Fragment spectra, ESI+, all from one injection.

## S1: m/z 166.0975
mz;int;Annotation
59.061;55;C2H7N2+
66.034;32;
81.042;23;
83.061;214;C4H7N2+
86.060;388;C4H8NO+
87.044;719;
88.047;34;
107.060;507;C6H7N2+
108.064;39;
124.087;1000;C6H10N3+
125.071;92;C6H9N2O+
125.082;294;
125.091;59;
126.077;58;
148.087;655;C8H10N3+
149.082;57;
149.091;62;
166.097;399;precursor
ID: Ion C8H12N3O+, likely [M+H]+ of C8H11N3O; structure open. (p = 0.93). Elutes at 7.7 min.
Ranked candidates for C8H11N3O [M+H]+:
- N-(2,5-dimethylpyrimidin-4-yl)acetamide, CC(=O)Nc1nc(C)ncc1C (in silico) (0.07)
- N-(4,6-dimethylpyrimidin-2-yl)acetamide, CC(=O)Nc1nc(C)cc(C)n1 (0.05)
- none of these (0.88)

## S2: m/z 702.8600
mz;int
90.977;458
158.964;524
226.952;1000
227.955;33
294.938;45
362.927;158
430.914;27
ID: Unassigned. Elutes at 7.7 min.

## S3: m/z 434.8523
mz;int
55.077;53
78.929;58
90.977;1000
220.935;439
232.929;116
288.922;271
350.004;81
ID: Not annotated. Elutes at 7.8 min.

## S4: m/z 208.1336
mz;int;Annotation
55.018;95;C3H3O+
59.050;82;C3H7O+
84.960;85;
93.070;90;C7H9+
99.044;203;C5H7O2+
107.049;90;C7H7O+
107.085;168;C8H11+
123.080;246;C8H11O+
133.101;90;C10H13+
135.081;82;C9H11O+
149.060;1000;C9H9O2+
149.096;365;C10H13O+
151.112;86;C10H15O+
177.054;141;
184.970;267;
190.108;89;
203.938;203;
208.133;776;precursor
ID: The ion is C12H18NO2+. (p = 1.00). Elutes at 8.6 min.

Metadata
Organism or sample type: Homo sapiens
MS platform: Q Exactive
Run details: method: C18 reverse phase, positive ESI, Q Exactive; material: oral cavity swab; extract: ethanol-water (9:1); time: day 3
Repository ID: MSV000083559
